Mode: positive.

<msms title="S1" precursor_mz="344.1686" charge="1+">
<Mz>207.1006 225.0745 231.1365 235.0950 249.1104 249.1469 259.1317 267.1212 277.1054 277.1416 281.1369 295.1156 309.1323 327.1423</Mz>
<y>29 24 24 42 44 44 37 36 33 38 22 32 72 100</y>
<label>"C12H15O3+" "C11H13O5+" "C15H19O2+" "C13H15O4+" "C14H17O4+ (C2H9NO3 lost)" "C15H21O3+ (CH5NO4 lost)" "" "C14H19O5+ (C2H7NO2 lost)" "C15H17O5+ (CH9NO2 lost)" "" "C15H21O5+ (CH5NO2 lost)" "C15H19O6+ (CH7NO lost)" "C16H21O6+ (H2O + NH3 lost)" "C16H23O7+ (NH3 lost)"</label>
</msms>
Ion formula C16H26NO7+; adduct and structure open. Confidence 1.00. RT 6.3 min.

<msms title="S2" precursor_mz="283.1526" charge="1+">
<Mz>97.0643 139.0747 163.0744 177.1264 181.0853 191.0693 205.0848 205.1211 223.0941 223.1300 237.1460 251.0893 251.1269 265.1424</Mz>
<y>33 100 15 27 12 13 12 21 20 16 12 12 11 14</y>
<label>"C6H9O+" "C8H11O2+" "C10H11O2+" "C12H17O+" "C10H13O3+" "" "C12H13O3+ (C3H10O2 lost)" "C13H17O2+ (C2H6O3 lost)" "" "" "" "" "C14H19O4+ (CH4O lost)" "C15H21O4+ (H2O lost)"</label>
</msms>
Ion formula C15H23O5+; adduct and structure open. Confidence 1.00. RT 6.3 min.

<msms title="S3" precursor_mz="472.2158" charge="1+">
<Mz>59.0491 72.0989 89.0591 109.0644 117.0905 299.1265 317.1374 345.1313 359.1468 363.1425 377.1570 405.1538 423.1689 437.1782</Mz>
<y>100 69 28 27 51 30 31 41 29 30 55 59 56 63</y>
<label>"C3H7O+" "" "C4H9O2+" "C7H9O+" "C6H13O2+" "" "" "C19H21O6+" "C20H23O6+" "C19H23O7+" "C20H25O7+ (C2H9NO3 lost)" "" "" "C22H29O9+ (H2O + NH3 lost)"</label>
</msms>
Likely formula C22H30O10 ([M+NH4]+, ion C22H34NO10+). Confidence 0.93. RT 6.3 min.

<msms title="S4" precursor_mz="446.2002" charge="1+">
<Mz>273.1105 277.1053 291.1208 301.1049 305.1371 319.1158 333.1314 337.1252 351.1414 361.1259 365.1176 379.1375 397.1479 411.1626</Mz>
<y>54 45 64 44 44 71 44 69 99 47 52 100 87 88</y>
<label>"" "" "" "C17H17O5+" "C17H21O5+" "C17H19O6+" "C18H21O6+" "" "C18H23O7+ (C2H9NO3 lost)" "C19H21O7+ (CH11NO3 lost)" "" "C19H23O8+ (CH9NO2 lost)" "C19H25O9+ (CH7NO lost)" "C20H27O9+ (H2O + NH3 lost)"</label>
</msms>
Likely formula C20H28O10 ([M+NH4]+, ion C20H32NO10+). Confidence 0.96. RT 6.3 min.

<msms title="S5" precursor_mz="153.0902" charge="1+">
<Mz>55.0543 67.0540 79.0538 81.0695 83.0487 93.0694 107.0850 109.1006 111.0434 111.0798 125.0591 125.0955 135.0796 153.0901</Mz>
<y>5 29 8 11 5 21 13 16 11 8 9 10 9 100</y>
<label>"C4H7+ (C5H6O2 lost)" "C5H7+ (C4H6O2 lost)" "C6H7+ (C3H6O2 lost)" "C6H9+ (C3H4O2 lost)" "C5H7O+ (C4H6O lost)" "C7H9+ (C2H4O2 lost)" "C8H11+ (CH2O2 lost)" "C8H13+ (CO2 lost)" "C6H7O2+ (C3H6 lost)" "C7H11O+ (C2H2O lost)" "C7H9O2+ (C2H4 lost)" "C8H13O+ (CO lost)" "C9H11O+ (H2O lost)" "C9H13O2+ precursor"</label>
</msms>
Ion formula C9H13O2+; adduct and structure open. Confidence 1.00. RT 6.3 min.

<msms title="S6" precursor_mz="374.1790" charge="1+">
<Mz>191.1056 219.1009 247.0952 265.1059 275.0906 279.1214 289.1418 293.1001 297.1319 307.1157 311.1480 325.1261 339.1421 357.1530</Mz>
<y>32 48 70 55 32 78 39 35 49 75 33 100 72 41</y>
<label>"C12H15O2+" "" "C14H15O4+" "C14H17O5+" "C15H15O5+ (C2H13NO3 lost)" "C15H19O5+ (C2H9NO3 lost)" "" "C15H17O6+ (C2H11NO2 lost)" "C15H21O6+ (C2H7NO2 lost)" "C16H19O6+ (CH9NO2 lost)" "C16H23O6+ (CH5NO2 lost)" "C16H21O7+ (CH7NO lost)" "C17H23O7+ (H2O + NH3 lost)" "C17H25O8+ (NH3 lost)"</label>
</msms>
Likely formula C17H24O8 ([M+NH4]+, ion C17H28NO8+). Confidence 0.98. RT 6.4 min.

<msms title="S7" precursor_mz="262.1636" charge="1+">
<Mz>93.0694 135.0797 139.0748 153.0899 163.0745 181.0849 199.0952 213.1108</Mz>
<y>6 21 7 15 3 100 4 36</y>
<label>"C7H9+" "C9H11O+" "C8H11O2+" "C9H13O2+" "" "C10H13O3+ (C2H11NO2 lost)" "" "C11H17O4+ (CH7NO lost)"</label>
</msms>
Ion formula C12H24NO5+; adduct and structure open. Confidence 1.00. RT 6.4 min.

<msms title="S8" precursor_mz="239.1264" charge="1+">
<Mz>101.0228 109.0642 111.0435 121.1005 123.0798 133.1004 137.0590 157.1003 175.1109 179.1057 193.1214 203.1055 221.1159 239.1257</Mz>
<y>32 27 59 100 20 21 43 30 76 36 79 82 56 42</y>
<label>"C4H5O3+" "C7H9O+" "C6H7O2+" "C9H13+" "C8H11O+" "C10H13+" "C8H9O2+" "C12H13+ (CH6O4 lost)" "C12H15O+ (CH2O2 + H2O lost)" "C11H15O2+ (C2H4O2 lost)" "C12H17O2+ (CH2O2 lost)" "C13H15O2+ (2 H2O lost)" "C13H17O3+ (H2O lost)" "C13H19O4+ precursor"</label>
</msms>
Ion formula C13H19O4+; adduct and structure open. Confidence 1.00. RT 6.4 min.

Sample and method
Source given for the study: environmental samples
Run details: material: algae extract 5% in marine DOM; extract: PPL solid-phase extraction; method: laboratory 30
Dataset: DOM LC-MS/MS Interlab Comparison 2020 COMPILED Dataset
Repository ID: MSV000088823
